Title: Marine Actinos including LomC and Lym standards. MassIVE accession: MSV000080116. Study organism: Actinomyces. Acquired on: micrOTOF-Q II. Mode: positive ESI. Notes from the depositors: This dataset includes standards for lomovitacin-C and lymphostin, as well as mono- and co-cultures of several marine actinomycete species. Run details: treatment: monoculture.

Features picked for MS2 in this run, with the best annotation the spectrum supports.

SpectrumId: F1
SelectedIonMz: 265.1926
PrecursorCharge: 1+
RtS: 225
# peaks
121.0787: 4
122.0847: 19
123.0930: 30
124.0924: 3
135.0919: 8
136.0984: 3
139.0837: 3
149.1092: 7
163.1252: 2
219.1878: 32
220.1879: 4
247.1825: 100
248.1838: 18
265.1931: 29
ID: Composition C15H25N2O2+; not identified further. Estimated probability 1.00.
Assigned peaks: 265.1931: precursor | 247.1825: C15H23N2O+ | 219.1878: C14H23N2+ | 149.1092: C9H13N2+ | 135.0919: C8H11N2+ | 123.0930: C7H11N2+

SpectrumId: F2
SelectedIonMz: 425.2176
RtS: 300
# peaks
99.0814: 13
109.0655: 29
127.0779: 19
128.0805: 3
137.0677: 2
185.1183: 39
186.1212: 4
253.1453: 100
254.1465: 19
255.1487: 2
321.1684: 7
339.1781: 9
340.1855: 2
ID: Unassigned.

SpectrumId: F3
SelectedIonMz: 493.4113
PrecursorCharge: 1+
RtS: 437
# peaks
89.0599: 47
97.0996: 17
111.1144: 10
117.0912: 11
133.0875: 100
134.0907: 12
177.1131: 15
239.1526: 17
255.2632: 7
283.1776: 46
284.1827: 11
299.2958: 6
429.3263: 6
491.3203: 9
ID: C27H57O7+; most likely C27H56O7 as [M+H]+. No structure assigned. Likely class: Organooxygen compounds. Estimated probability 0.94.
Assigned peaks: 299.2958: C19H39O2+ | 283.1776: C12H27O7+ | 117.0912: C6H13O2+ | 97.0996: C7H13+
Candidates for C27H56O7 [M+H]+, with the chance of each: CCCCCCCCCCCCCCCOCCOCCOCCOCCOCCOCCO, p=45% | CC(C)CCCC(C)CCCC(C)CCOCCOCCOCCOCCOCCOCCO, p=4% | none of these, p=51%

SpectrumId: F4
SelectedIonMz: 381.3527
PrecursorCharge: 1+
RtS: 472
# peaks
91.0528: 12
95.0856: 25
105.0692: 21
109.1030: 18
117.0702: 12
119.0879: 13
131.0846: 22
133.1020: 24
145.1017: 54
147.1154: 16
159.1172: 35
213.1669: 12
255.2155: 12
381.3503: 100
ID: Composition C28H45+; not identified further. Likely class: Steroids and steroid derivatives. Estimated probability 0.95.
Assigned peaks: 381.3503: precursor | 159.1172: C12H15+ | 147.1154: C11H15+ | 145.1017: C11H13+ | 133.1020: C10H13+ | 131.0846: C10H11+ | 117.0702: C9H9+ | 109.1030: C8H13+ | 105.0692: C8H9+ | 95.0856: C7H11+ | 91.0528: C7H7+

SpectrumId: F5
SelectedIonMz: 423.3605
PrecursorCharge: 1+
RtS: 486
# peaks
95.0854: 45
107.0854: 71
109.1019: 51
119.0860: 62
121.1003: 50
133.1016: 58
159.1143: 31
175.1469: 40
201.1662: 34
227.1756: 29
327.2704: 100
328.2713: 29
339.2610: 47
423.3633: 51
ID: Level 4: C25H46N2O3 | [M+H]+.
Assigned peaks: 423.3633: precursor | 339.2610: C19H35N2O3+ | 327.2704: C23H35O+ | 227.1756: C12H23N2O2+ | 201.1662: C15H21+ | 175.1469: C13H19+ | 159.1143: C7H15N2O2+ | 133.1016: C10H13+ | 121.1003: C9H13+ | 119.0860: C9H11+ | 109.1019: C8H13+ | 107.0854: C8H11+ | 95.0854: C7H11+

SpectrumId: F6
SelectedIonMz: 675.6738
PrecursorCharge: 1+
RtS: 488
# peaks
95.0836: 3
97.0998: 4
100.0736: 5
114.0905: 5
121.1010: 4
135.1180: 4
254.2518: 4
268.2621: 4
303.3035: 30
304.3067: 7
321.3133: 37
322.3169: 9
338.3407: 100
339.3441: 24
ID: Composition C44H87N2O2+; not identified further. Likely class: Fatty Acyls. Estimated probability 1.00.
Assigned peaks: 338.3407: C22H44NO+ | 321.3133: C22H41O+ | 268.2621: C17H34NO+ | 135.1180: C10H15+ | 114.0905: C6H12NO+ | 97.0998: C7H13+

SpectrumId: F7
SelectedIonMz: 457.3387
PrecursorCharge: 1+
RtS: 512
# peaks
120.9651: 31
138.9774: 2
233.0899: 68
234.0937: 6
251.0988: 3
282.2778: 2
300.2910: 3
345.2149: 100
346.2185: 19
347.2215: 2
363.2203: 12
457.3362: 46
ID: C24H51O4P, seen as [M+Na]+. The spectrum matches Tris(2-ethylhexyl)phosphate, CCCCC(CC)COP(=O)(OCC(CC)CCCC)OCC(CC)CCCC (MSI level 2).
Assigned peaks: 345.2149: C16H35NaO4P+ | 233.0899: C8H19NaO4P+

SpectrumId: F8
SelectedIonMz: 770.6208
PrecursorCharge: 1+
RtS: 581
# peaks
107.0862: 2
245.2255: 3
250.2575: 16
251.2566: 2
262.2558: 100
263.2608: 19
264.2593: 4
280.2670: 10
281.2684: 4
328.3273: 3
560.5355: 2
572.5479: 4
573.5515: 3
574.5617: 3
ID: Lipid HexCer 38:2;O3 (C44H83NO9, [M+H]+); chains and positions are not fixed. Estimated probability 0.95.
Assigned peaks: 280.2670: C18H34NO+ | 262.2558: C18H32N+
